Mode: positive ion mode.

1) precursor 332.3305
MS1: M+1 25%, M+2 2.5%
[58.0650, 40] C3H8N+;[91.0541, 100] C7H7+;[240.2684, 25] C16H34N+ loss of C7H8;[332.3306, 86] precursor
Best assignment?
Benzyl-dimethyl-tetradecylammonium, CCCCCCCCCCCCCC[N+](C)(C)Cc1ccccc1 or a close isomer (C23H42N, [M]+). Class: Benzene and substituted derivatives. Confidence 0.97. Elutes at 244 s. CE 50.
Candidates for C23H42N [M]+, with the chance of each: Benzyl-dimethyl-tetradecylammonium, CCCCCCCCCCCCCC[N+](C)(C)Cc1ccccc1, p=0.97 | none of these, p=0.03

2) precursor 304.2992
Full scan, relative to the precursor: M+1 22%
[58.0650, 32] C3H8N+;[91.0541, 100] C7H7+;[212.2371, 25] C14H30N+ loss of C7H8;[304.2995, 54] precursor
Best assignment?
Benzododecinium, CCCCCCCCCCCC[N+](C)(C)Cc1ccccc1 or a close isomer (C21H38N, [M]+). Class: Benzene and substituted derivatives. Confidence 0.97. Elutes at 244 s. CE 50.
Candidates for C21H38N [M]+, with the chance of each: Benzododecinium, CCCCCCCCCCCC[N+](C)(C)Cc1ccccc1, p=0.97 | none of these, p=0.03

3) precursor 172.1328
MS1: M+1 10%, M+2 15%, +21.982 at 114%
[42.0254, 40];[42.9328, 34];[67.0542, 100] C5H7+;[92.9777, 31];[109.1009, 82] C8H13+ loss of CH5NO2
Best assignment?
Ion formula C9H18NO2+; adduct and structure open. Confidence 0.98. Elutes at 244 s. CE 50.

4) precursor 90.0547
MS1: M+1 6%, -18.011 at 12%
[44.0494, 100] C2H6N+ loss of CH2O2;[72.0810, 22];[74.0508, 10]
Best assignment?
Ion formula C3H8NO2+; adduct and structure open. Confidence 0.99. Elutes at 244 s. CE 50.
Candidates for C3H7NO2 [M+H]+, with the chance of each: Alanine, CC(N)C(=O)O, p=0.09 | Sarcosine, CNCC(=O)O, p=0.03 | beta-Alanine, NCCC(=O)O, p=0.03 | none of these, p=0.85

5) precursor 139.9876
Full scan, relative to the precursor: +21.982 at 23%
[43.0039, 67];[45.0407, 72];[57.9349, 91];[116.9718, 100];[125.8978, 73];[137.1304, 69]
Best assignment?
Unassigned. Elutes at 245 s. CE 50.

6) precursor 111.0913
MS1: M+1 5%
[61.9095, 3];[70.0650, 19] C4H8N+ loss of C2H3N;[100.0112, 5];[104.8690, 3];[111.0915, 100] precursor
Which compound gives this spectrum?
Ion formula C6H11N2+; adduct and structure open. Confidence 0.96. Elutes at 245 s. CE 50.

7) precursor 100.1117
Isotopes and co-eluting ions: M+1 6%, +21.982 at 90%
[43.9473, 13];[55.0541, 28] C4H7+ loss of C2H7N;[83.0856, 34] C6H11+ loss of NH3;[100.1120, 100] precursor
Which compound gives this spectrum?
Ion formula C6H14N+; adduct and structure open. Confidence 1.00. Elutes at 245 s. CE 50.

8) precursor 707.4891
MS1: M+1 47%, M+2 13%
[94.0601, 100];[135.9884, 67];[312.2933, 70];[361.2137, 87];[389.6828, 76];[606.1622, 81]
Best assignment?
No confident match or formula. Elutes at 246 s. CE 50.

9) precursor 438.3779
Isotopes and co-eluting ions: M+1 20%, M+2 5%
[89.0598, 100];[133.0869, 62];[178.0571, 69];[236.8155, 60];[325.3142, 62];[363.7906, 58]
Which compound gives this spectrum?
No confident match or formula. Elutes at 247 s. CE 50.

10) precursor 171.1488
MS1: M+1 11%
[46.0652, 89] C2H8N+;[50.8999, 21];[55.0542, 36] C4H7+;[57.0699, 21] C4H9+;[72.0443, 100] C3H6NO+ loss of C6H13N;[89.0709, 79] C3H9N2O+ loss of C6H10;[171.1497, 44] precursor
Which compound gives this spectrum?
[M+H]+ of C9H18N2O: 3-Cyclohexyl-1,1-dimethylurea, CN(C)C(=O)NC1CCCCC1. Class: Organic carbonic acids and derivatives. Confidence 0.90. Elutes at 248 s. CE 50.
Candidates for C9H18N2O [M+H]+, with the chance of each: 3-Cyclohexyl-1,1-dimethylurea, CN(C)C(=O)NC1CCCCC1, p=0.90 | none of these, p=0.10

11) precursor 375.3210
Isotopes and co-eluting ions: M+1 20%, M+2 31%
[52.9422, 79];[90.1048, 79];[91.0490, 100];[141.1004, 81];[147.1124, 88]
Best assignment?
No annotation. Elutes at 249 s. CE 50.

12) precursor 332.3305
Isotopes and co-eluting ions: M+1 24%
[58.0650, 40] C3H8N+;[91.0541, 100] C7H7+;[240.2683, 24] C16H34N+ loss of C7H8;[332.3306, 77] precursor
Annotation?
Benzyl-dimethyl-tetradecylammonium, CCCCCCCCCCCCCC[N+](C)(C)Cc1ccccc1 or a close isomer (C23H42N, [M]+). Class: Benzene and substituted derivatives. Confidence 0.97. Elutes at 249 s. CE 50.
Candidates for C23H42N [M]+, with the chance of each: Benzyl-dimethyl-tetradecylammonium, CCCCCCCCCCCCCC[N+](C)(C)Cc1ccccc1, p=0.97 | none of these, p=0.03

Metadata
Mass spectrometer: Thermo Orbitrap Exploris 240
This injection: run type: blank
Project: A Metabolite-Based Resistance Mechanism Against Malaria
